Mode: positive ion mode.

{"spectrum": "S1", "pepmass": 626.2812, "precursor_charge": "1+", "mz": [167.071, 173.060, 205.086, 208.118, 217.086, 235.097, 247.097, 265.107, 383.150, 401.160], "intensity": [20, 17, 100, 15, 23, 27, 9, 25, 12, 15], "ion": ["C9H11O3+", "C11H9O2+", "C12H13O3+", "C8H18NO5+", "C13H13O3+", "C13H15O4+", "C14H15O4+", "C14H17O5+", "", "C22H25O7+"]}
Interpretation: Ion C30H44NO13+, likely [M+NH4]+ of C30H40O13; structure open. Likely class: Lignan glycosides. Eluted at 4.6 min.

{"spectrum": "S2", "pepmass": 556.2393, "precursor_charge": "1+", "mz": [131.049, 163.075, 179.070, 181.086, 193.086, 197.081, 223.096, 327.123, 359.149, 377.159], "intensity": [22, 100, 16, 11, 8, 31, 8, 46, 29, 14], "ion": ["C9H7O+", "C10H11O2+", "C10H11O3+", "C10H13O3+", "C11H13O3+", "C10H13O4+", "C12H15O4+", "", "C20H23O6+", "C20H25O7+"]}
Interpretation: Ion C26H38NO12+, likely [M+NH4]+ of C26H34O12; structure open. Likely class: Lignan glycosides. Eluted at 4.6 min.

{"spectrum": "S3", "pepmass": 455.2256, "precursor_charge": "1+", "mz": [245.063, 303.105, 385.183, 455.226], "intensity": [15, 65, 4, 100], "ion": ["C8H14NaO7+", "C11H20NaO8+", "C17H30NaO8+ loss of C4H6O", "C21H36NaO9+ precursor"]}
Interpretation: Ion C21H36NaO9+, likely [M+Na]+ of C21H36O9; structure open. Eluted at 4.7 min.

{"spectrum": "S4", "pepmass": 633.1975, "precursor_charge": "1+", "mz": [139.039, 153.019, 163.039, 181.086, 283.061, 301.071, 301.107, 329.102, 343.118, 463.140], "intensity": [72, 14, 100, 93, 16, 53, 26, 30, 20, 19], "ion": ["C7H7O3+", "C7H5O4+", "C9H7O3+", "C10H13O3+", "C16H11O5+", "C16H13O6+", "C17H17O5+", "C18H17O6+", "C19H19O6+", "C26H23O8+"]}
Interpretation: Ion C34H33O12+, likely [M+H]+ of C34H32O12; structure open. Eluted at 4.7 min.

{"spectrum": "S5", "pepmass": 692.2560, "precursor_charge": "1+", "mz": [151.076, 153.018, 167.070, 171.029, 211.096, 287.128, 297.059, 313.144, 315.072, 331.154], "intensity": [13, 100, 22, 20, 11, 11, 16, 11, 21, 35], "ion": ["C9H11O2+", "C7H5O4+", "C9H11O3+", "C7H7O5+", "C11H15O4+", "C17H19O4+", "C13H13O8+", "C19H21O4+", "C13H15O9+", "C19H23O5+"]}
Interpretation: Ion C33H42NO15+, likely [M+NH4]+ of C33H38O15; structure open. Likely class: 2-arylbenzofuran flavonoids. Eluted at 4.7 min.

{"spectrum": "S6", "pepmass": 609.2328, "precursor_charge": "1+", "mz": [82.931, 249.075, 277.105, 303.052, 324.095, 334.086, 334.119, 355.115, 609.230], "intensity": [5, 18, 11, 6, 7, 9, 12, 100, 34], "ion": ["", "C13H13O5+", "C13H18NaO5+", "", "", "", "", "C18H20NaO6+", "C31H38NaO11+ precursor"]}
Interpretation: Ion C31H38NaO11+, likely [M+Na]+ of C31H38O11; structure open. Eluted at 4.8 min.

{"spectrum": "S7", "pepmass": 487.1961, "precursor_charge": "1+", "mz": [69.034, 131.049, 137.060, 161.060, 163.076, 191.071, 193.086, 315.123, 327.123, 341.139], "intensity": [61, 77, 31, 34, 96, 47, 34, 52, 100, 46], "ion": ["C4H5O+", "C9H7O+", "C8H9O2+", "C10H9O2+", "C10H11O2+", "C11H11O3+", "C11H13O3+", "C18H19O5+", "C19H19O5+", "C20H21O5+"]}
Interpretation: The ion is C26H31O9+. Eluted at 4.8 min.

{"spectrum": "S8", "pepmass": 570.2556, "precursor_charge": "1+", "mz": [71.050, 85.029, 129.055, 161.060, 179.070, 181.086, 193.086, 197.081, 209.081, 389.160], "intensity": [16, 24, 13, 34, 9, 9, 100, 14, 11, 11], "ion": ["C4H7O+", "C4H5O2+", "C6H9O3+", "C10H9O2+", "C10H11O3+", "C10H13O3+", "C11H13O3+", "C10H13O4+", "C11H13O4+", "C21H25O7+"]}
Interpretation: Ion C27H40NO12+, likely [M+NH4]+ of C27H36O12; structure open. Eluted at 5.1 min.

{"spectrum": "S9", "pepmass": 839.1304, "precursor_charge": "1+", "mz": [69.034, 81.034, 109.029, 127.039, 235.024, 275.018, 277.034, 303.014, 319.009, 393.082], "intensity": [8, 13, 14, 6, 10, 8, 100, 84, 12, 26], "ion": ["C4H5O+", "C5H5O+", "C6H5O2+", "C6H7O3+", "C11H7O6+", "C13H7O7+", "C13H9O7+", "", "", "C18H17O10+"]}
Interpretation: The ion is C38H31O22+. Eluted at 5.2 min.

{"spectrum": "S10", "pepmass": 808.3401, "precursor_charge": "1+", "mz": [82.930, 167.070, 193.087, 211.097, 334.128, 334.162, 353.066, 549.590, 670.353, 746.401], "intensity": [7, 100, 11, 18, 10, 8, 6, 7, 9, 7], "ion": ["", "C9H11O3+", "C11H13O3+", "C11H15O4+", "C17H20NO6+", "", "C19H13O7+", "", "", ""]}
Interpretation: Ion C39H54NO17+, likely [M+NH4]+ of C39H50O17; structure open. Eluted at 5.4 min.

{"spectrum": "S11", "pepmass": 635.2134, "precursor_charge": "1+", "mz": [123.044, 139.039, 147.044, 165.055, 193.086, 223.096, 291.086, 303.087, 334.152, 345.133], "intensity": [36, 36, 8, 29, 100, 9, 33, 28, 7, 92], "ion": ["C7H7O2+", "C7H7O3+", "C9H7O2+", "C9H9O3+", "C11H13O3+", "C12H15O4+", "C15H15O6+", "C16H15O6+", "", "C19H21O6+"]}
Interpretation: Ion C34H35O12+, likely [M+H]+ of C34H34O12; structure open. Eluted at 5.5 min.

{"spectrum": "S12", "pepmass": 575.2107, "precursor_charge": "1+", "mz": [113.021, 201.036, 202.061, 203.053, 216.076, 217.084, 334.162, 334.195, 365.137, 575.210], "intensity": [2, 4, 2, 34, 9, 6, 2, 2, 12, 100], "ion": ["C3H6NaO3+", "C6H10NaO6+", "", "C6H12NaO6+", "C11H13NaO3+•", "C11H14NaO3+", "", "", "C20H22NaO5+", "C27H36NaO12+ precursor"]}
Interpretation: Ion C27H36NaO12+, likely [M+Na]+ of C27H36O12; structure open. Eluted at 5.7 min.
Candidates for C27H36O12 [M+Na]+, with the chance of each: C=CCc1cc(OC)c(OC(CO)C(OC2OC(CO)C(O)C(O)C2O)c2ccc(O)c(OC)c2)c(OC)c1 (in silico) 13% | COCC=Cc1ccc(OC(CO)C(OC2OC(CO)C(O)C(O)C2O)c2ccc(O)c(OC)c2)c(OC)c1 (in silico) 8% | not listed 79%

{"spectrum": "S13", "pepmass": 787.3160, "precursor_charge": "1+", "mz": [189.052, 365.121, 366.129, 379.135, 413.157, 427.173, 443.168, 576.218, 577.226, 787.315], "intensity": [4, 10, 8, 3, 10, 20, 10, 13, 3, 100], "ion": ["C9H10NaO3+", "C16H22NaO8+", "C16H23NaO8+•", "", "C21H26NaO7+", "C22H28NaO7+", "C22H28NaO8+", "", "", "C38H52NaO16+ precursor"]}
Interpretation: Ion C38H52NaO16+, likely [M+Na]+ of C38H52O16; structure open. Likely class: Lignan glycosides. Eluted at 5.7 min.

{"spectrum": "S14", "pepmass": 633.1982, "precursor_charge": "1+", "mz": [123.044, 135.044, 139.039, 163.039, 181.086, 205.086, 273.075, 301.072, 315.122, 343.117], "intensity": [39, 50, 81, 100, 77, 57, 45, 34, 39, 66], "ion": ["C7H7O2+", "C8H7O2+", "C7H7O3+", "C9H7O3+", "C10H13O3+", "C12H13O3+", "C15H13O5+", "C16H13O6+", "C18H19O5+", "C19H19O6+"]}
Interpretation: Ion C34H33O12+, likely [M+H]+ of C34H32O12; structure open. Eluted at 6.4 min.

{"spectrum": "S15", "pepmass": 546.4014, "precursor_charge": "1+", "mz": [71.086, 85.102, 89.060, 133.086, 165.091, 177.112, 247.206, 291.233, 403.233, 529.374], "intensity": [31, 24, 100, 81, 28, 28, 23, 45, 27, 29], "ion": ["C5H11+", "C6H13+", "", "", "C10H13O2+", "", "C17H27O+", "C19H31O2+", "C20H35O8+", "C29H53O8+ loss of NH3"]}
Interpretation: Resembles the [M+NH4]+ spectrum of Nonoxynol-9 (CCCCCCCCCc1ccc(OCCOCCOCCOCCOCCOCCOCCOCCOCCO)cc1, m/z 634.4525); the precursor differs by -C4H8O2. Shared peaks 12, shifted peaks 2. Formula C29H52O8, [M+NH4]+. Treat the relationship as a lead only. Eluted at 7.3 min.

{"spectrum": "S16", "pepmass": 477.2848, "precursor_charge": "1+", "mz": [135.081, 173.096, 189.112, 193.123, 209.117, 336.262, 367.228, 385.237, 459.276, 477.286], "intensity": [30, 12, 4, 4, 100, 7, 8, 19, 12, 11], "ion": ["C9H11O+", "C12H13O+", "C9H17O4+", "C12H17O2+", "C12H17O3+", "", "C24H31O3+", "C24H33O4+ loss of C3H8O3", "C27H39O6+ loss of H2O", "C27H41O7+ precursor"]}
Interpretation: The ion is C27H41O7+. Likely class: Benzene and substituted derivatives. Eluted at 7.5 min.

{"spectrum": "S17", "pepmass": 461.3838, "precursor_charge": "1+", "mz": [81.034, 81.070, 95.086, 97.029, 97.102, 109.102, 111.117, 141.055, 329.320, 389.341], "intensity": [69, 52, 75, 51, 74, 48, 53, 56, 62, 100], "ion": ["C5H5O+", "C6H9+", "C7H11+", "C5H5O2+", "C7H13+", "C8H13+", "C8H15+", "C7H9O3+", "C24H41+", "C26H45O2+ loss of H8O4"]}
Interpretation: Ion C26H53O6+, likely [M+H]+ of C26H52O6; structure open. Eluted at 7.5 min.

{"spectrum": "S18", "pepmass": 611.4657, "precursor_charge": "1+", "mz": [121.101, 147.117, 161.133, 241.195, 259.206, 333.242, 335.258, 519.420, 593.458, 611.466], "intensity": [7, 9, 6, 6, 18, 13, 22, 7, 9, 100], "ion": ["C9H13+", "C11H15+", "C12H17+", "C18H25+", "C18H27O+", "C21H33O3+", "C21H35O3+", "C36H55O2+ loss of C3H8O3", "C39H61O4+ loss of H2O", "C39H63O5+ precursor"]}
Interpretation: The ion is C39H63O5+. Eluted at 7.6 min.

{"spectrum": "S19", "pepmass": 719.5441, "precursor_charge": "1+", "mz": [351.214, 369.336, 407.241, 670.353, 719.544], "intensity": [26, 2, 18, 1, 100], "ion": ["C18H32NaO5+", "C23H45O3+", "C21H36NaO6+", "", "C41H76NaO8+ precursor"]}
Interpretation: Ion C41H76NaO8+, likely [M+Na]+ of C41H76O8; structure open. Likely class: Fatty Acyls. Eluted at 8.2 min.

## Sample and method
Species: Carpinus betulus
Instrument: Orbitrap Fusion
Setting: botanical garden, adult live plants
Material: flower
Data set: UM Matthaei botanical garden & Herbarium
Keywords: Plant peptides
MassIVE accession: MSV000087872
